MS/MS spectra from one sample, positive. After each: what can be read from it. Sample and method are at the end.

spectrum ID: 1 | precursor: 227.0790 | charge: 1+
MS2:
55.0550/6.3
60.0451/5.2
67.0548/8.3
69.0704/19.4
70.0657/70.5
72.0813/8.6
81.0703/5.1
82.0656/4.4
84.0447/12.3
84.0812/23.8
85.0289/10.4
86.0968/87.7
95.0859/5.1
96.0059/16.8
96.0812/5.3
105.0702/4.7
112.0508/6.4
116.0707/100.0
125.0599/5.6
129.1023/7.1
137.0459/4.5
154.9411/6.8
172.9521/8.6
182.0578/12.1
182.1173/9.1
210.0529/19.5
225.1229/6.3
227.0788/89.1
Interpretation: Composition C11H12N2NaO2+; not identified further. Another ion of the same compound would help confirm this. (p = 0.93). RT 1.1 min.
Assigned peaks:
  55.0550 = C4H7+
  60.0451 = C2H6NO+
  67.0548 = C5H7+
  69.0704 = C5H9+
  70.0657 = C4H8N+
  81.0703 = C6H9+
  82.0656 = C5H8N+
  84.0447 = C4H6NO+
  84.0812 = C5H10N+
  85.0289 = C4H5O2+
  95.0859 = C7H11+
  96.0059 = C2H3NNaO2+
  96.0812 = C6H10N+
  105.0702 = C8H9+
  116.0707 = C5H10NO2+
  125.0599 = C7H9O2+
  182.0578 = C10H9NNaO+ (loss of CH3NO)
  210.0529 = C11H9NNaO2+ (loss of NH3)
  227.0788 = C11H12N2NaO2+ (precursor)

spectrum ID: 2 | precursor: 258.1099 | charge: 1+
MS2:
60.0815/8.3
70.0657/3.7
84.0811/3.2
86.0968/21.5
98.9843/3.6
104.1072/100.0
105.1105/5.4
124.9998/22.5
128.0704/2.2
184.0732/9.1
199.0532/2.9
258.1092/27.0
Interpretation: Unassigned. RT 0.6 min.

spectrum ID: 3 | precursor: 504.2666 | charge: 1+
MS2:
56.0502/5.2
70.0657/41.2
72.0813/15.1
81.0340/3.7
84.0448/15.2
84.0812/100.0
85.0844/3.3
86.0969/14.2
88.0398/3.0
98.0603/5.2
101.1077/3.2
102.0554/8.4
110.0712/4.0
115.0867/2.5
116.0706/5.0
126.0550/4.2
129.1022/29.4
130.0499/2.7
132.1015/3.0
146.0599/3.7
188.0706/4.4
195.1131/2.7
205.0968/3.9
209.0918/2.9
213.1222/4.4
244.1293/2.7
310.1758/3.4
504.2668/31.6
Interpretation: Ion C21H38N5O9+, likely [M+H]+ of C21H37N5O9; structure open. Likely class: Polypeptides. (p = 0.94). RT 0.9 min.
Candidates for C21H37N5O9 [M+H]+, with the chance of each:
  0.30 CC(C)CC(NC(=O)C(CCC(=O)O)NC(=O)C(CC(=O)O)NC(=O)C(N)CCCCN)C(=O)O
  0.05 CCC(C)C(NC(=O)C(CCC(=O)O)NC(=O)C(CC(=O)O)NC(=O)C(N)CCCCN)C(=O)O (in silico)
  0.65 not listed
Assigned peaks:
  56.0502 = C3H6N+
  70.0657 = C4H8N+
  72.0813 = C4H10N+
  84.0448 = C4H6NO+
  84.0812 = C5H10N+
  86.0969 = C5H12N+
  98.0603 = C5H8NO+
  102.0554 = C4H8NO2+
  110.0712 = C5H8N3+
  116.0706 = C5H10NO2+
  126.0550 = C6H8NO2+
  129.1022 = C6H13N2O+
  188.0706 = C11H10NO2+
  504.2668 = C21H38N5O9+ (precursor)

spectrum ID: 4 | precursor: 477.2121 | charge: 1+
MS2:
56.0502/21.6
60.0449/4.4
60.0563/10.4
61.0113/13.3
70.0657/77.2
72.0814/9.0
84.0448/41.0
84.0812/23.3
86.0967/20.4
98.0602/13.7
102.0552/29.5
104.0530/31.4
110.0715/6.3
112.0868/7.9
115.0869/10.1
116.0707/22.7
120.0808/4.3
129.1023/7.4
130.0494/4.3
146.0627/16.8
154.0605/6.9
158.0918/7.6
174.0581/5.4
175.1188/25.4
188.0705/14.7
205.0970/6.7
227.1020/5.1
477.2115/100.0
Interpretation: Ion C18H33N6O7S+, likely [M+H]+ of C18H32N6O7S; structure open. (p = 0.97). RT 1.2 min.
Candidates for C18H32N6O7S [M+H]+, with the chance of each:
  0.11 CSCCC(NC(C)=O)C(=O)NC(CCC(=O)O)C(=O)NC(CCCNC(=N)N)C(=O)O (in silico)
  0.89 not listed
Assigned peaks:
  56.0502 = C3H6N+
  60.0449 = C2H6NO+
  61.0113 = C2H5S+
  70.0657 = C4H8N+
  72.0814 = C4H10N+
  84.0448 = C4H6NO+
  84.0812 = C5H10N+
  86.0967 = C5H12N+
  98.0602 = C5H8NO+
  102.0552 = C4H8NO2+
  104.0530 = C4H10NS+
  110.0715 = C5H8N3+
  112.0868 = C5H10N3+
  115.0869 = C5H11N2O+
  116.0707 = C5H10NO2+
  120.0808 = C8H10N+
  129.1023 = C6H13N2O+
  130.0494 = C5H8NO3+
  158.0918 = C6H12N3O2+
  174.0581 = C7H12NO2S+
  175.1188 = C6H15N4O2+
  188.0705 = C11H10NO2+
  205.0970 = C11H13N2O2+
  477.2115 = C18H33N6O7S+ (precursor)

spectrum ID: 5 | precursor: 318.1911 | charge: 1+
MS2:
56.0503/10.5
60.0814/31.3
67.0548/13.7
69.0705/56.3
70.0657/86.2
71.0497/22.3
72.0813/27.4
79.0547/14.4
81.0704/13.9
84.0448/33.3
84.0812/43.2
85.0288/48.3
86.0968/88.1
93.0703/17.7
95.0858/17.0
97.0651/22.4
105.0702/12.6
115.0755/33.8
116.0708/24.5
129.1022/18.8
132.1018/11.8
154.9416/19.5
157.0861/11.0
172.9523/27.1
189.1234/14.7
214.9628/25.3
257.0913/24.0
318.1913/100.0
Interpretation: Fragments are those of a acylcarnitine. Mass fits CAR 8:1;O2, C15H27NO6, as [M+H]+. The places of the oxygens and of any double bond are not determined. RT 1.0 min.
Assigned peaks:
  56.0503 = C3H6N+
  60.0814 = C3H10N+
  67.0548 = C5H7+
  69.0705 = C5H9+
  70.0657 = C4H8N+
  71.0497 = C4H7O+
  72.0813 = C4H10N+
  79.0547 = C6H7+
  81.0704 = C6H9+
  84.0448 = C4H6NO+
  84.0812 = C5H10N+
  85.0288 = C4H5O2+
  86.0968 = C5H12N+
  93.0703 = C7H9+
  95.0858 = C7H11+
  97.0651 = C6H9O+
  105.0702 = C8H9+
  115.0755 = C6H11O2+
  116.0708 = C5H10NO2+
  132.1018 = C6H14NO2+
  157.0861 = C8H13O3+
  318.1913 = C15H28NO6+ (precursor)

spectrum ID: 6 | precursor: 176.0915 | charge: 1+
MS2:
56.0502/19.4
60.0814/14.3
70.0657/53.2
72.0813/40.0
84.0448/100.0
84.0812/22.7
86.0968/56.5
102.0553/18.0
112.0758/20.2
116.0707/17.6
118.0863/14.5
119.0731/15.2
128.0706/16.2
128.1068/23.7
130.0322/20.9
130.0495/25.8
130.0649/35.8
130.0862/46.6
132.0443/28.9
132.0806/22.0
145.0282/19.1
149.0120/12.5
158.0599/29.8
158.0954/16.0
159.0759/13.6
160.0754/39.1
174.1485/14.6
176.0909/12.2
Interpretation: Ion C7H14NO4+, likely [M+H]+ of C7H13NO4; structure open. (p = 0.92). RT 0.6 min.
Candidates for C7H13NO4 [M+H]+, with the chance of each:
  0.12 Poly(gamma-ethyl L-glutamate), CCOC(=O)CCC(N)C(=O)O
  0.88 not listed
Assigned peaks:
  56.0502 = C3H6N+
  60.0814 = C3H10N+
  70.0657 = C4H8N+
  72.0813 = C4H10N+
  84.0448 = C4H6NO+ (loss of C3H8O3)
  84.0812 = C5H10N+ (loss of C2H4O4)
  86.0968 = C5H12N+ (loss of C2H2O4)
  102.0553 = C4H8NO2+ (loss of C3H6O2)
  112.0758 = C6H10NO+ (loss of CH2O2 + H2O)
  116.0707 = C5H10NO2+ (loss of C2H4O2)
  118.0863 = C5H12NO2+ (loss of C2H2O2)
  128.0706 = C6H10NO2+ (loss of CH4O2)
  130.0495 = C5H8NO3+ (loss of C2H6O)
  130.0862 = C6H12NO2+ (loss of CH2O2)
  176.0909 = C7H14NO4+ (precursor)

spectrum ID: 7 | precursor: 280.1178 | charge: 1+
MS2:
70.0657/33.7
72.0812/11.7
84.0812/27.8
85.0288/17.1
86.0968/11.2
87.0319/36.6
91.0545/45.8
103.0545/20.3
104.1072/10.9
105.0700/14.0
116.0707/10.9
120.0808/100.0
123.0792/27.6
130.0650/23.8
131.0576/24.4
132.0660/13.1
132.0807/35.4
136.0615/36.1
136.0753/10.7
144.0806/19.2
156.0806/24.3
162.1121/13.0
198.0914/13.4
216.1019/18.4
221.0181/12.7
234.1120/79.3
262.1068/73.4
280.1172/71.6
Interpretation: Composition C14H18NO5+; not identified further. Likely class: Carboxylic acids and derivatives. (p = 0.99). RT 0.8 min.
Candidates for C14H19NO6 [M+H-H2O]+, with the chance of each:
  0.27 O=C(O)C(Cc1ccccc1)NCC(=O)C(O)C(O)CO
  0.11 O=C(O)C(Cc1ccccc1)NCC1(O)OCC(O)C1O
  0.62 not listed
Assigned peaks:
  70.0657 = C4H8N+
  72.0812 = C4H10N+
  84.0812 = C5H10N+
  85.0288 = C4H5O2+
  86.0968 = C5H12N+
  91.0545 = C7H7+
  103.0545 = C8H7+
  105.0700 = C8H9+
  116.0707 = C5H10NO2+
  120.0808 = C8H10N+
  130.0650 = C9H8N+
  132.0660 = C5H10NO3+
  132.0807 = C9H10N+
  136.0615 = C4H10NO4+
  136.0753 = C8H10NO+
  144.0806 = C10H10N+
  156.0806 = C11H10N+
  198.0914 = C13H12NO+ (loss of CH6O4)
  216.1019 = C13H14NO2+ (loss of CH2O2 + H2O)
  234.1120 = C13H16NO3+ (loss of CH2O2)
  262.1068 = C14H16NO4+ (loss of H2O)
  280.1172 = C14H18NO5+ (precursor)

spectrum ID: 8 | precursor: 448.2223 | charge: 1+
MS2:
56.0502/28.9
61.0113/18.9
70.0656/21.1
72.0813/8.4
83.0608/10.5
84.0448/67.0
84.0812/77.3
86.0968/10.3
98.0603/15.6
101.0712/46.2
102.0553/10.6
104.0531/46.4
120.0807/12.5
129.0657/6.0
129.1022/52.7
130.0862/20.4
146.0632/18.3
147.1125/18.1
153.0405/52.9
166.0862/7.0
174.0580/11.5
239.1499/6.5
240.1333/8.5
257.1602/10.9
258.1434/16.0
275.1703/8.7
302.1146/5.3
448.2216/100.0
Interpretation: Ion C18H34N5O6S+, likely [M+H]+ of C18H33N5O6S; structure open. (p = 0.90). RT 0.7 min.
Candidates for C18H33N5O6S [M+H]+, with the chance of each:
  0.19 CSCCC(NC(C)=O)C(=O)NC(CCC(N)=O)C(=O)NC(CCCCN)C(=O)O (in silico)
  0.81 not listed
Assigned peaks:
  56.0502 = C3H6N+
  61.0113 = C2H5S+
  70.0656 = C4H8N+
  72.0813 = C4H10N+
  83.0608 = C4H7N2+
  84.0448 = C4H6NO+
  84.0812 = C5H10N+
  86.0968 = C5H12N+
  98.0603 = C5H8NO+
  101.0712 = C4H9N2O+
  102.0553 = C4H8NO2+
  104.0531 = C4H10NS+
  120.0807 = C8H10N+
  129.0657 = C5H9N2O2+
  129.1022 = C6H13N2O+
  130.0862 = C6H12NO2+
  146.0632 = C6H12NOS+
  147.1125 = C6H15N2O2+
  166.0862 = C9H12NO2+
  174.0580 = C7H12NO2S+
  257.1602 = C11H21N4O3+
  302.1146 = C7H20N5O6S+
  448.2216 = C18H34N5O6S+ (precursor)

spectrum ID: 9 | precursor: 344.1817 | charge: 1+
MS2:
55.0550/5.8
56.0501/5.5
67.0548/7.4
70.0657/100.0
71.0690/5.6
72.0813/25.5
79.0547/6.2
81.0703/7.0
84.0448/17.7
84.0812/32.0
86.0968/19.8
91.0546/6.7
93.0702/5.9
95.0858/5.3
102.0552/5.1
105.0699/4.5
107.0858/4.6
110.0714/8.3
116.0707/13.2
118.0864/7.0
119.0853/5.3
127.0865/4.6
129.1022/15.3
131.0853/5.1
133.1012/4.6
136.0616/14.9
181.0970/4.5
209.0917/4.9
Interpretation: Ion C15H26N3O6+, likely [M+H]+ of C15H25N3O6; structure open. (p = 0.92). RT 0.8 min.
Assigned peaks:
  55.0550 = C4H7+
  56.0501 = C3H6N+
  67.0548 = C5H7+
  70.0657 = C4H8N+
  72.0813 = C4H10N+
  79.0547 = C6H7+
  81.0703 = C6H9+
  84.0448 = C4H6NO+
  84.0812 = C5H10N+
  86.0968 = C5H12N+
  91.0546 = C7H7+
  93.0702 = C7H9+
  95.0858 = C7H11+
  102.0552 = C4H8NO2+
  105.0699 = C8H9+
  107.0858 = C8H11+
  110.0714 = C5H8N3+
  116.0707 = C5H10NO2+
  118.0864 = C5H12NO2+
  119.0853 = C9H11+
  127.0865 = C6H11N2O+
  129.1022 = C6H13N2O+
  131.0853 = C10H11+
  133.1012 = C10H13+
  136.0616 = C4H10NO4+
  181.0970 = C9H13N2O2+
  209.0917 = C10H13N2O3+

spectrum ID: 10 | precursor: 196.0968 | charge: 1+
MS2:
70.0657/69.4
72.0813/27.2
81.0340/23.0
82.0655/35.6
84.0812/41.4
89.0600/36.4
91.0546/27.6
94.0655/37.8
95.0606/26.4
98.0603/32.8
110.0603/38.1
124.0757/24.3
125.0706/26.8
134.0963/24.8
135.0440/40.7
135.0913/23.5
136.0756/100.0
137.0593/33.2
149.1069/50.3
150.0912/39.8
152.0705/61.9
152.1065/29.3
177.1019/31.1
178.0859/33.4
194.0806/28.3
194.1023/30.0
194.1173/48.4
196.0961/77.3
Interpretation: Composition C10H14NO3+; not identified further. (p = 1.00). RT 0.6 min.
Candidates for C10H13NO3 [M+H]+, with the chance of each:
  0.20 N-Acetyldopamine, CC(=O)NCCc1ccc(O)c(O)c1
  0.80 not listed
Assigned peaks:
  70.0657 = C4H8N+
  72.0813 = C4H10N+
  81.0340 = C5H5O+
  82.0655 = C5H8N+
  84.0812 = C5H10N+
  89.0600 = C4H9O2+
  91.0546 = C7H7+
  94.0655 = C6H8N+
  98.0603 = C5H8NO+ (loss of C5H6O2)
  110.0603 = C6H8NO+ (loss of C4H6O2)
  124.0757 = C7H10NO+ (loss of C3H4O2)
  134.0963 = C9H12N+ (loss of CH2O3)
  135.0440 = C8H7O2+ (loss of C2H7NO)
  136.0756 = C8H10NO+ (loss of C2H4O2)
  137.0593 = C8H9O2+ (loss of C2H5NO)
  150.0912 = C9H12NO+ (loss of CH2O2)
  152.0705 = C8H10NO2+ (loss of C2H4O)
  152.1065 = C9H14NO+ (loss of CO2)
  178.0859 = C10H12NO2+ (loss of H2O)
  196.0961 = C10H14NO3+ (precursor)

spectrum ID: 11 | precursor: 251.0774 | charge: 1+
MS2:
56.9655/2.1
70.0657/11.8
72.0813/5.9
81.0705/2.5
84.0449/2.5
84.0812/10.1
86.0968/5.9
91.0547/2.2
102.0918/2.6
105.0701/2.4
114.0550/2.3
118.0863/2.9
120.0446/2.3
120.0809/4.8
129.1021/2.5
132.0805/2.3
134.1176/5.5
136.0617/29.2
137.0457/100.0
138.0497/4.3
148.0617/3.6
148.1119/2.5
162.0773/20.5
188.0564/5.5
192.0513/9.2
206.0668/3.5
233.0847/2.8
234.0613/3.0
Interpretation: Composition C10H11N4O4+; not identified further. Another ion of the same compound would help confirm this. (p = 0.93). RT 0.9 min.
Assigned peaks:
  70.0657 = C4H8N+
  120.0809 = C8H10N+
  137.0457 = C5H5N4O+

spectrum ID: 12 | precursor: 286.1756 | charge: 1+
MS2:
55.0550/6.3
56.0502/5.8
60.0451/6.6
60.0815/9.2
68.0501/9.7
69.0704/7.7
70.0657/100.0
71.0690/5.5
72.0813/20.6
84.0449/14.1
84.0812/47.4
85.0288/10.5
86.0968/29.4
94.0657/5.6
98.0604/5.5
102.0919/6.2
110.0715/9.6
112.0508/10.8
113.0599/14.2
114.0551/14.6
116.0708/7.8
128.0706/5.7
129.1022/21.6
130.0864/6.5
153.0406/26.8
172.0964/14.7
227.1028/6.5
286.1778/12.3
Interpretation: Ion C13H24N3O4+, likely [M+H]+ of C13H23N3O4; structure open. Likely class: Carboxylic acids and derivatives. (p = 0.94). RT 0.8 min.
Assigned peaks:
  55.0550 = C4H7+
  56.0502 = C3H6N+
  60.0451 = C2H6NO+
  60.0815 = C3H10N+
  68.0501 = C4H6N+
  69.0704 = C5H9+
  70.0657 = C4H8N+
  72.0813 = C4H10N+
  84.0449 = C4H6NO+
  84.0812 = C5H10N+
  85.0288 = C4H5O2+
  86.0968 = C5H12N+
  94.0657 = C6H8N+
  98.0604 = C5H8NO+
  102.0919 = C5H12NO+
  110.0715 = C5H8N3+
  112.0508 = C4H6N3O+
  113.0599 = C6H9O2+
  114.0551 = C5H8NO2+
  116.0708 = C5H10NO2+
  128.0706 = C6H10NO2+
  129.1022 = C6H13N2O+
  130.0864 = C6H12NO2+
  172.0964 = C8H14NO3+
  227.1028 = C10H15N2O4+ (loss of C3H9N)
  286.1778 = C13H24N3O4+ (precursor)

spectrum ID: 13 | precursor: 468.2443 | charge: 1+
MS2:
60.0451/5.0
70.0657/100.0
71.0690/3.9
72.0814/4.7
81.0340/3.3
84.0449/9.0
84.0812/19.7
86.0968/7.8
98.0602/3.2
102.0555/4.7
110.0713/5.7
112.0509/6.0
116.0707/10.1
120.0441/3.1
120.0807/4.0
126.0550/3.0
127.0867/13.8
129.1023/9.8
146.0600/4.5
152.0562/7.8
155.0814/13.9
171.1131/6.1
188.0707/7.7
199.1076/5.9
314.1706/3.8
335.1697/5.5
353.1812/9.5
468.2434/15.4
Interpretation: Ion C21H34N5O7+, likely [M+H]+ of C21H33N5O7; structure open. Likely class: Polypeptides. (p = 0.94). RT 1.1 min.
Candidates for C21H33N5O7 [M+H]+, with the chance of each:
  0.19 CC(O)C(NC(=O)C1CCCN1C(=O)CNC(=O)C1CCCN1)C(=O)N1CCCC1C(=O)O (in silico)
  0.81 not listed
Assigned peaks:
  60.0451 = C2H6NO+
  70.0657 = C4H8N+
  72.0814 = C4H10N+
  84.0449 = C4H6NO+
  84.0812 = C5H10N+
  86.0968 = C5H12N+
  102.0555 = C4H8NO2+
  110.0713 = C5H8N3+
  112.0509 = C4H6N3O+
  116.0707 = C5H10NO2+
  127.0867 = C6H11N2O+
  129.1023 = C6H13N2O+
  146.0600 = C9H8NO+
  155.0814 = C7H11N2O2+
  171.1131 = C8H15N2O2+
  188.0707 = C11H10NO2+
  199.1076 = C9H15N2O3+
  353.1812 = C16H25N4O5+
  468.2434 = C21H34N5O7+ (precursor)

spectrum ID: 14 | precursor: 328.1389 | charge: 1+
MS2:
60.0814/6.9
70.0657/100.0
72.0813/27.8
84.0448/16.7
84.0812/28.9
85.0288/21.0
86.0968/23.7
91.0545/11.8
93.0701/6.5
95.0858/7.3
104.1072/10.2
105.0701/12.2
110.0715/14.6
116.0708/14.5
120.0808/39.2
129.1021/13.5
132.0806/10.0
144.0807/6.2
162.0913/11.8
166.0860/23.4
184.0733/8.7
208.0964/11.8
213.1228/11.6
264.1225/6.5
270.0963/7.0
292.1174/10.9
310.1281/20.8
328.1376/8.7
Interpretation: Ion C15H22NO7+, likely [M+H]+ of C15H21NO7; structure open. (p = 0.93). RT 1.0 min.
Candidates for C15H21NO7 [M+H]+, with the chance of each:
  0.22 O=CC(NC(Cc1ccccc1)C(=O)O)C(O)C(O)C(O)CO
  0.08 O=C(O)C(Cc1ccccc1)NC1OC(CO)C(O)C(O)C1O (in silico)
  0.70 not listed
Assigned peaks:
  60.0814 = C3H10N+
  70.0657 = C4H8N+
  72.0813 = C4H10N+
  84.0448 = C4H6NO+
  84.0812 = C5H10N+
  85.0288 = C4H5O2+
  86.0968 = C5H12N+
  91.0545 = C7H7+
  93.0701 = C7H9+
  95.0858 = C7H11+
  104.1072 = C5H14NO+
  105.0701 = C8H9+
  116.0708 = C5H10NO2+
  120.0808 = C8H10N+
  132.0806 = C9H10N+
  144.0807 = C10H10N+
  162.0913 = C10H12NO+
  166.0860 = C9H12NO2+
  208.0964 = C11H14NO3+
  264.1225 = C14H18NO4+ (loss of CH2O2 + H2O)
  292.1174 = C15H18NO5+ (loss of 2 H2O)
  310.1281 = C15H20NO6+ (loss of H2O)
  328.1376 = C15H22NO7+ (precursor)

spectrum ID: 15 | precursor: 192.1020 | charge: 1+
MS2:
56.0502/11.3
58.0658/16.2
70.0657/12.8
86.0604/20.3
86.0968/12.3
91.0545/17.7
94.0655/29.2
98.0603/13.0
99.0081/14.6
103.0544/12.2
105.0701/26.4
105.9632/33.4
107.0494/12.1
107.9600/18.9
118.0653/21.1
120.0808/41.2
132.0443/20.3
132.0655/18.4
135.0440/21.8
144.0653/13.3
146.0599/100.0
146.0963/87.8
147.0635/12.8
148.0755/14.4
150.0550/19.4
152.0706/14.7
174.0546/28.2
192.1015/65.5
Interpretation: Composition C11H14NO2+; not identified further. (p = 0.99). RT 0.7 min.
Assigned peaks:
  56.0502 = C3H6N+
  58.0658 = C3H8N+
  70.0657 = C4H8N+
  86.0604 = C4H8NO+
  91.0545 = C7H7+
  94.0655 = C6H8N+ (loss of C5H6O2)
  98.0603 = C5H8NO+ (loss of C6H6O)
  103.0544 = C8H7+ (loss of C3H7NO2)
  105.0701 = C8H9+ (loss of C3H5NO2)
  107.0494 = C7H7O+ (loss of C4H7NO)
  118.0653 = C8H8N+ (loss of C3H6O2)
  120.0808 = C8H10N+ (loss of C3H4O2)
  132.0443 = C8H6NO+ (loss of C3H8O)
  135.0440 = C8H7O2+ (loss of C3H7N)
  146.0599 = C9H8NO+ (loss of C2H6O)
  146.0963 = C10H12N+ (loss of CH2O2)
  148.0755 = C9H10NO+ (loss of C2H4O)
  150.0550 = C8H8NO2+ (loss of C3H6)
  152.0706 = C8H10NO2+ (loss of C3H4)
  192.1015 = C11H14NO2+ (precursor)

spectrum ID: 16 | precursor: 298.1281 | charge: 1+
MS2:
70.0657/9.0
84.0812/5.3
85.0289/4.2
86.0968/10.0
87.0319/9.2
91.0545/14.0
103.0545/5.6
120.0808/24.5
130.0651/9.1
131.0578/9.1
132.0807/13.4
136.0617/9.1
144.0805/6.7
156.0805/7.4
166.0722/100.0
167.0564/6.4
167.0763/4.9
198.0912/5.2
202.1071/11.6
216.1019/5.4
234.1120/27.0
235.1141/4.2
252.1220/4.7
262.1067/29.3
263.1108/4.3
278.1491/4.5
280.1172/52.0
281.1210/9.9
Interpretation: Ion C14H20NO6+, likely [M+H]+ of C14H19NO6; structure open. Likely class: Carboxylic acids and derivatives. (p = 0.94). RT 0.5 min.
Candidates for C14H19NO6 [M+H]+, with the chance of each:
  0.17 O=C(O)C(Cc1ccccc1)NCC(=O)C(O)C(O)CO
  0.14 O=C(O)C(Cc1ccccc1)NCC1(O)OCC(O)C1O
  0.69 not listed
Assigned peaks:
  70.0657 = C4H8N+
  84.0812 = C5H10N+
  85.0289 = C4H5O2+
  86.0968 = C5H12N+
  91.0545 = C7H7+
  103.0545 = C8H7+
  120.0808 = C8H10N+
  130.0651 = C9H8N+
  132.0807 = C9H10N+
  136.0617 = C4H10NO4+
  144.0805 = C10H10N+
  156.0805 = C11H10N+
  166.0722 = C5H12NO5+
  198.0912 = C13H12NO+
  202.1071 = C9H16NO4+ (loss of C5H4O2)
  216.1019 = C13H14NO2+ (loss of CH6O4)
  234.1120 = C13H16NO3+ (loss of CH2O2 + H2O)

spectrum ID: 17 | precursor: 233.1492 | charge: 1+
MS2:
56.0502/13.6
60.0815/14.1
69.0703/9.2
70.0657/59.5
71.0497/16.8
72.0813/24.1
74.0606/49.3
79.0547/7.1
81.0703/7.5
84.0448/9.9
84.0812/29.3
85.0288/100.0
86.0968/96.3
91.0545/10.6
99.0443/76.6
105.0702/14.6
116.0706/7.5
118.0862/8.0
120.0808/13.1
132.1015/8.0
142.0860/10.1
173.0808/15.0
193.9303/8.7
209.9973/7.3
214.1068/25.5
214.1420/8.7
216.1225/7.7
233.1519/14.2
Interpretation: Composition C10H21N2O4+; not identified further. (p = 0.98). RT 1.2 min.
Assigned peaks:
  56.0502 = C3H6N+
  60.0815 = C3H10N+
  69.0703 = C5H9+
  70.0657 = C4H8N+
  71.0497 = C4H7O+
  72.0813 = C4H10N+
  74.0606 = C3H8NO+
  79.0547 = C6H7+
  81.0703 = C6H9+
  84.0448 = C4H6NO+
  84.0812 = C5H10N+
  85.0288 = C4H5O2+
  86.0968 = C5H12N+
  91.0545 = C7H7+
  99.0443 = C5H7O2+
  105.0702 = C8H9+
  116.0706 = C5H10NO2+
  118.0862 = C5H12NO2+
  120.0808 = C8H10N+
  132.1015 = C6H14NO2+
  142.0860 = C7H12NO2+ (loss of C3H9NO2)
  173.0808 = C8H13O4+ (loss of C2H8N2)
  216.1225 = C10H18NO4+ (loss of NH3)
  233.1519 = C10H21N2O4+ (precursor)

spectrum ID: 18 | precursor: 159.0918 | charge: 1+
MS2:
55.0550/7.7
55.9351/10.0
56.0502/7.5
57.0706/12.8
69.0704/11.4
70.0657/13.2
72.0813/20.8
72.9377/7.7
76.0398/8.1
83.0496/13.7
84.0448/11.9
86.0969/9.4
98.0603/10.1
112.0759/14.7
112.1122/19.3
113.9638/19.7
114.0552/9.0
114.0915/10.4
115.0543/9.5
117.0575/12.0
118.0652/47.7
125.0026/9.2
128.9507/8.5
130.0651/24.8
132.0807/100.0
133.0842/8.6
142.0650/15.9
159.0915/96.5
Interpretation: Composition C10H11N2+; not identified further. (p = 0.98). RT 1.3 min.
Assigned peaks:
  55.0550 = C4H7+
  56.0502 = C3H6N+
  70.0657 = C4H8N+ (loss of C6H3N)
  115.0543 = C9H7+ (loss of CH4N2)
  117.0575 = C8H7N+•
  118.0652 = C8H8N+ (loss of C2H3N)
  130.0651 = C9H8N+ (loss of CH3N)
  132.0807 = C9H10N+ (loss of HCN)
  142.0650 = C10H8N+ (loss of NH3)
  159.0915 = C10H11N2+ (precursor)

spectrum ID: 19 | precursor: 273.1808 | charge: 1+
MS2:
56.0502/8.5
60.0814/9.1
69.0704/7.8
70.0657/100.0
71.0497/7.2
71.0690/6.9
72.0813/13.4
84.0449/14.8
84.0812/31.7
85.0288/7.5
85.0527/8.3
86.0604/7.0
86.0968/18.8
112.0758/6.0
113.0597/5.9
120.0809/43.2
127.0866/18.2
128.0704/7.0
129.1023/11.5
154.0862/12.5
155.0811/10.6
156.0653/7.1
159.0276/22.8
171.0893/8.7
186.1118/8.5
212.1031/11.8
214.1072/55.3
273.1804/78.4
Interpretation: Composition C13H25N2O4+; not identified further. (p = 0.97). RT 0.8 min.
Assigned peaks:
  56.0502 = C3H6N+
  60.0814 = C3H10N+
  69.0704 = C5H9+
  70.0657 = C4H8N+
  71.0497 = C4H7O+
  72.0813 = C4H10N+
  84.0449 = C4H6NO+
  84.0812 = C5H10N+
  85.0288 = C4H5O2+
  86.0604 = C4H8NO+
  86.0968 = C5H12N+
  112.0758 = C6H10NO+
  113.0597 = C6H9O2+
  120.0809 = C8H10N+
  127.0866 = C6H11N2O+
  128.0704 = C6H10NO2+
  129.1023 = C6H13N2O+
  154.0862 = C8H12NO2+
  155.0811 = C7H11N2O2+
  156.0653 = C7H10NO3+
  214.1072 = C10H16NO4+ (loss of C3H9N)
  273.1804 = C13H25N2O4+ (precursor)

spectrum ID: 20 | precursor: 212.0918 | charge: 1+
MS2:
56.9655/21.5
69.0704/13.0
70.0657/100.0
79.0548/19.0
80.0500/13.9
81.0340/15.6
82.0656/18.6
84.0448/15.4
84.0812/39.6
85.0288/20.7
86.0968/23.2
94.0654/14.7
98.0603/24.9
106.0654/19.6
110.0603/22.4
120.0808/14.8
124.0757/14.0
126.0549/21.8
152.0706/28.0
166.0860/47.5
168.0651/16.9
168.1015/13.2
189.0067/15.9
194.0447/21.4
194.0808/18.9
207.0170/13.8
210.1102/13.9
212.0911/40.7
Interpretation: Composition C10H14NO4+; not identified further. (p = 0.99). RT 0.8 min.
Candidates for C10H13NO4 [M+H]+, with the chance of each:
  0.06 Farinomalein, CC(C)C1=CC(=O)N(CCC(=O)O)C1=O
  0.05 3-[4-(2-carboxyethyl)-1H-pyrrol-3-yl]propanoic acid, O=C(O)CCc1c[nH]cc1CCC(=O)O
  0.89 not listed
Assigned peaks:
  69.0704 = C5H9+
  70.0657 = C4H8N+
  79.0548 = C6H7+
  80.0500 = C5H6N+
  81.0340 = C5H5O+
  82.0656 = C5H8N+
  84.0448 = C4H6NO+
  84.0812 = C5H10N+
  85.0288 = C4H5O2+
  94.0654 = C6H8N+
  98.0603 = C5H8NO+
  106.0654 = C7H8N+
  110.0603 = C6H8NO+
  120.0808 = C8H10N+ (loss of C2H4O4)
  124.0757 = C7H10NO+ (loss of C3H4O3)
  126.0549 = C6H8NO2+ (loss of C4H6O2)
  152.0706 = C8H10NO2+ (loss of C2H4O2)
  166.0860 = C9H12NO2+ (loss of CH2O2)
  168.0651 = C8H10NO3+ (loss of C2H4O)
  168.1015 = C9H14NO2+ (loss of CO2)
  194.0808 = C10H12NO3+ (loss of H2O)
  212.0911 = C10H14NO4+ (precursor)

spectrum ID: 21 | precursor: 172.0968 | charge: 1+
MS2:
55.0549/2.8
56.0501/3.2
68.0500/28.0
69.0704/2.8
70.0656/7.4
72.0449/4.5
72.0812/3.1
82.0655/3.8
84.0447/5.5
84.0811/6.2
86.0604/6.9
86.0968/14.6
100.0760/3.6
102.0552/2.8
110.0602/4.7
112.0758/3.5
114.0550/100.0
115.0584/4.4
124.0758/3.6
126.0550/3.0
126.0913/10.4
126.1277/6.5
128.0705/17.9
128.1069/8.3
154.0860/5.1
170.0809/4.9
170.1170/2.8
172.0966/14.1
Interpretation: Ion C8H14NO3+, likely [M+H]+ of C8H13NO3; structure open. (p = 0.85). RT 0.5 min.
Candidates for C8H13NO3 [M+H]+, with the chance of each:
  0.12 CC(=O)CC1CCC(C(=O)O)N1 (in silico)
  0.88 not listed
Assigned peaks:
  68.0500 = C4H6N+
  70.0656 = C4H8N+
  72.0449 = C3H6NO+
  84.0447 = C4H6NO+ (loss of C4H8O2)
  84.0811 = C5H10N+ (loss of C3H4O3)
  86.0604 = C4H8NO+ (loss of C4H6O2)
  86.0968 = C5H12N+ (loss of C3H2O3)
  110.0602 = C6H8NO+ (loss of C2H6O2)
  114.0550 = C5H8NO2+ (loss of C3H6O)
  126.0913 = C7H12NO+ (loss of CH2O2)
  128.0705 = C6H10NO2+ (loss of C2H4O)
  128.1069 = C7H14NO+ (loss of CO2)
  154.0860 = C8H12NO2+ (loss of H2O)
  172.0966 = C8H14NO3+ (precursor)

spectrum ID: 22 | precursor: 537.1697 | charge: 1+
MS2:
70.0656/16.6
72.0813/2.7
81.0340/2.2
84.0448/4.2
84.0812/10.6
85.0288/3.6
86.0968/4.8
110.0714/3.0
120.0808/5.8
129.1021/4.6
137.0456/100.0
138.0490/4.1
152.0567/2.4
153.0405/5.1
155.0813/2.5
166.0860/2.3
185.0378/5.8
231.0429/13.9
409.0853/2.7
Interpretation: Composition C20H25N8O10+; not identified further. Likely class: Purine nucleosides. (p = 0.94). RT 0.5 min.
Candidates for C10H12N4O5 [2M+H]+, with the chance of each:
  0.30 Inosine, O=c1nc[nH]c2c1ncn2C1OC(CO)C(O)C1O
  0.70 not listed
Assigned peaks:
  70.0656 = C4H8N+
  84.0448 = C4H6NO+
  84.0812 = C5H10N+
  86.0968 = C5H12N+
  120.0808 = C8H10N+
  129.1021 = C6H13N2O+

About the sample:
Organism or sample type: Mus musculus
MS platform: Q Exactive Plus
Preparation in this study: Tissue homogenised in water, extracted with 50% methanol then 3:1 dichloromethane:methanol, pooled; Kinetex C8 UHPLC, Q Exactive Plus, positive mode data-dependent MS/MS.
This injection: time: 17 days after infection; health: acute Chagas disease; treatment: infected, vehicle (water); strain: C3H/HeJ; method: C8 column, positive mode, Q Exactive Plus; material: liver
Title: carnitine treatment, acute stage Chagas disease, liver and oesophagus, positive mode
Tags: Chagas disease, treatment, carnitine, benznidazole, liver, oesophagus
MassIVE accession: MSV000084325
